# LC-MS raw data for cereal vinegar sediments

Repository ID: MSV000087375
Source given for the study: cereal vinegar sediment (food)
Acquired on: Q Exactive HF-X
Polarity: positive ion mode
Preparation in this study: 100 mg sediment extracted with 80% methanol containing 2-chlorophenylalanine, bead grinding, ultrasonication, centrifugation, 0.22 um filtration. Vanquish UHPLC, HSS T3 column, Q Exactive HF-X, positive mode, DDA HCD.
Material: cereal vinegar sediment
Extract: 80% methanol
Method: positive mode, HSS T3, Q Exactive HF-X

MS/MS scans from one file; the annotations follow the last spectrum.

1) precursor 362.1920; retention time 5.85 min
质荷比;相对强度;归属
86.0972;100;C5H12N+
201.1239;47;C9H17N2O3+ (loss of C6H11NO4)
215.1398;28;C10H19N2O3+ (loss of C5H9NO4)
70.0659;26;C4H8N+
72.0816;21;C4H10N+
102.0556;20;C4H8NO2+
154.0867;17;C8H12NO2+
110.0719;16;C5H8N3+
185.1657;13;C10H21N2O+ (loss of C5H7NO6)
144.1026;11;C7H14NO2+
344.1745;10;
116.0711;9;C5H10NO2+
237.0773;9;C12H13O5+ (loss of C3H15N3O2)
258.1341;9;C12H20NO5+ (loss of C3H8N2O2)
231.0988;9;C9H15N2O5+ (loss of C6H13NO2)
146.0816;9;C6H12NO3+
219.1163;8;
344.1141;8;
193.0860;8;C11H13O3+ (loss of C4H15N3O4)
200.0922;8;C9H14NO4+ (loss of C6H14N2O3)
84.0815;7;C5H10N+
87.1004;7;
316.1758;7;
186.1693;6;
187.1718;6;
84.0451;6;C4H6NO+
85.0290;5;C4H5O2+
97.0291;5;C5H5O2+
81.0343;5;C5H5O+
298.1663;5;
259.1299;5;C11H19N2O5+ (loss of C4H9NO2)
130.0867;5;C6H12NO2+
111.0445;5;C6H7O2+
213.0888;5;C9H13N2O4+ (loss of C6H15NO3)
130.0505;5;C5H8NO3+
74.0610;5;C3H8NO+
2) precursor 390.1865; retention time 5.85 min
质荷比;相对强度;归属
86.0972;100;C5H12N+
72.0816;52;C4H10N+
70.0660;46;C4H8N+
144.1024;43;C7H14NO2+
215.1399;42;C10H19N2O3+ (loss of C6H9NO5)
158.1180;34;C8H16NO2+
186.1690;34;
185.1656;30;C10H21N2O+
102.0557;25;C4H8NO2+
110.0720;25;C5H8N3+
116.0711;20;C5H10NO2+
177.0879;18;C6H13N2O4+
256.1301;16;C11H18N3O4+ (loss of C5H10O4)
84.0816;15;C5H10N+
84.0451;14;C4H6NO+
74.0610;14;C3H8NO+
213.1243;14;C10H17N2O3+ (loss of C6H11NO5)
87.1004;12;
195.1133;12;C10H15N2O2+ (loss of C6H13NO6)
259.0925;11;
130.0868;11;C6H12NO2+
81.0346;10;C5H5O+
97.0293;10;C5H5O2+
178.0898;10;
372.1686;10;
148.0617;10;C5H10NO4+
214.1278;9;
256.0816;9;
129.1028;8;C6H13N2O+
73.0849;8;
85.0291;8;C4H5O2+
243.1346;8;C11H19N2O4+ (loss of C5H9NO4)
212.0915;8;
355.1899;8;
214.1642;8;
96.0453;8;C5H6NO+
3) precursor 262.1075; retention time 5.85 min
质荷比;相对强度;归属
138.0554;100;C7H8NO2+ (loss of C7H8O2)
262.1076;58;C14H16NO4+ (precursor)
244.0971;14;C14H14NO3+ (loss of H2O)
125.0603;5;C7H9O2+ (loss of C7H7NO2)
167.0707;3;
4) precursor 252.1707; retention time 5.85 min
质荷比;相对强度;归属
216.1503;100;C13H18N3+ (loss of 2 H2O)
252.1707;47;C13H22N3O2+ (precursor)
70.0660;27;C4H8N+ (loss of C9H14N2O2)
96.0451;19;C5H6NO+ (loss of C8H16N2O)
234.1606;13;C13H20N3O+ (loss of H2O)
110.0719;11;C5H8N3+ (loss of C8H14O2)
234.0766;11;
163.0872;11;C9H11N2O+ (loss of C4H11NO)
123.0922;9;C7H11N2+ (loss of C6H11NO2)
94.0658;8;C6H8N+ (loss of C7H14N2O2)
112.0763;8;C6H10NO+ (loss of C7H12N2O)
192.0671;6;
234.1131;6;
235.1103;5;
86.0972;5;C5H12N+ (loss of C8H10N2O2)
156.0774;5;C6H10N3O2+ (loss of C7H12)
116.0712;5;C5H10NO2+ (loss of C8H12N2)
206.0836;5;
182.9973;4;
207.1129;4;C11H15N2O2+ (loss of C2H7N)
217.1535;4;
132.0813;4;
178.0865;3;
76.0402;3;
164.9863;3;
206.1317;3;
158.0972;3;
5) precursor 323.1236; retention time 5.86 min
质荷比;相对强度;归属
178.0868;100;C10H12NO2+ (loss of C5H7NO4)
323.1261;15;C15H19N2O6+ (precursor)
194.0818;6;C10H12NO3+ (loss of C5H7NO3)
96.0452;4;C5H6NO+
161.0603;4;C10H9O2+ (loss of C5H10N2O4)
162.0918;4;
221.1293;3;
70.0660;3;
111.0557;3;
6) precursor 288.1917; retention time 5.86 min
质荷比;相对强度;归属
86.0972;100;C5H12N+
185.1655;92;C10H21N2O+ (loss of C3H5NO3)
72.0816;58;C4H10N+
189.1240;25;C8H17N2O3+ (loss of C5H9NO)
213.1604;8;C11H21N2O2+ (loss of C2H5NO2)
7) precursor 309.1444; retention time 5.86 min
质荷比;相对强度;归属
309.1457;100;C15H21N2O5+ (precursor)
291.1346;24;C15H19N2O4+ (loss of H2O)
231.1137;21;C13H15N2O2+ (loss of C2H6O3)
177.0552;20;C10H9O3+ (loss of C5H12N2O2)
264.1241;19;C14H18NO4+ (loss of CH3NO)
292.1183;17;
273.1240;12;C15H17N2O3+ (loss of 2 H2O)
120.0813;7;C8H10N+ (loss of C7H11NO5)
221.0928;7;C11H13N2O3+ (loss of C4H8O2)
166.0868;6;C9H12NO2+ (loss of C6H9NO3)
261.1239;5;C14H17N2O3+ (loss of CH4O2)
249.1239;5;C13H17N2O3+ (loss of C2H4O2)
163.0871;4;C9H11N2O+ (loss of C6H10O4)
97.0292;4;C5H5O2+
246.1130;4;C14H16NO3+ (loss of CH5NO2)
70.0660;4;C4H8N+
132.0813;4;C9H10N+ (loss of C6H11NO5)
178.0865;3;C10H12NO2+ (loss of C5H9NO3)
255.1133;3;C15H15N2O2+ (loss of 3 H2O)
244.0974;3;C14H14NO3+ (loss of CH7NO2)
213.1029;3;C13H13N2O+ (loss of C2H8O4)
127.0395;3;C6H7O3+ (loss of C9H14N2O2)
217.0980;2;C12H13N2O2+ (loss of C3H8O3)
161.0692;2;
162.0917;2;C10H12NO+ (loss of C5H9NO4)
69.0343;2;C4H5O+
245.1293;2;C14H17N2O2+ (loss of CH2O2 + H2O)
143.0583;2;
114.0558;2;C5H8NO2+ (loss of C10H13NO3)
145.0290;2;C9H5O2+ (loss of C6H16N2O3)
86.0972;2;C5H12N+
243.1138;2;C14H15N2O2+ (loss of CH6O3)
85.0293;2;C4H5O2+
181.0976;2;C9H13N2O2+ (loss of C6H8O3)
263.1037;2;C13H15N2O4+ (loss of C2H6O)
84.0815;2;C5H10N+
8) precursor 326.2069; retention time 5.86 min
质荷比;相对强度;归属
213.1242;100;C10H17N2O3+ (loss of C6H11NO)
70.0660;94;C4H8N+
110.0719;88;C5H8N3+
156.0774;87;C6H10N3O2+ (loss of C10H18O2)
120.0814;72;C8H10N+
86.0972;41;C5H12N+
140.0711;37;C7H10NO2+ (loss of C9H18N2O2)
275.1257;36;
84.0452;34;C4H6NO+
196.0613;27;C9H10NO4+ (loss of C7H18N2)
116.0713;25;C5H10NO2+
183.1499;24;C10H19N2O+ (loss of C6H9NO3)
74.0608;24;C3H8NO+
72.0816;21;C4H10N+
308.1127;20;
285.1353;19;
84.0816;19;C5H10N+
211.1449;19;C11H19N2O2+ (loss of C5H9NO2)
194.0672;19;
309.1462;16;
164.0912;15;
81.0341;15;C5H5O+
280.1188;15;
97.0292;15;C5H5O2+
308.1534;13;
126.0555;13;C6H8NO2+
236.1114;12;
185.0927;11;C8H13N2O3+ (loss of C8H15NO)
163.0874;11;C9H11N2O+ (loss of C7H17NO3)
154.0866;11;C8H12NO2+ (loss of C8H16N2O2)
164.0719;11;C9H10NO2+ (loss of C7H18N2O2)
96.0452;9;C5H6NO+
281.1508;9;C14H21N2O4+ (loss of C2H7N)
150.0915;9;C9H12NO+ (loss of C7H16N2O3)
152.0709;8;C8H10NO2+ (loss of C8H18N2O2)
102.0559;8;C4H8NO2+

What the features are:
1 (362.1920): Ion C15H28N3O7+, likely [M+H]+ of C15H27N3O7; structure open.
2 (390.1865): Ion C16H28N3O8+, likely [M+H]+ of C16H27N3O8; structure open.
3 (262.1075): Composition C14H16NO4+; not identified further.
4 (252.1707): C13H22N3O2+ fits the precursor and fragments; [M+H]+ of C13H21N3O2. Structure not assigned.
5 (323.1236): Tentative composition C15H19N2O6+.
6 (288.1917): Ion C13H26N3O4+, likely [M+H]+ of C13H25N3O4; structure open. Likely class: Polypeptides.
Ranked candidates for C13H25N3O4 [M+H]+: Ile-Val-Gly, CCC(C)C(N)C(=O)NC(C(=O)NCC(=O)O)C(C)C, p=0.43; Val-Ile-Gly, CCC(C)C(NC(=O)C(N)C(C)C)C(=O)NCC(=O)O, p=0.04; something else, p=0.53
7 (309.1444): Composition C15H21N2O5+; not identified further.
8 (326.2069): Ion C16H28N3O4+, likely [M+H]+ of C16H27N3O4; structure open. Likely class: Polypeptides.
Ranked candidates for C16H27N3O4 [M+H]+: Ile-Pro-Pro, CCC(C)C(N)C(=O)N1CCCC1C(=O)N1CCCC1C(=O)O, p=0.05; Leu-Pro-Pro, CC(C)CC(N)C(=O)N1CCCC1C(=O)N1CCCC1C(=O)O, p=0.05; something else, p=0.90
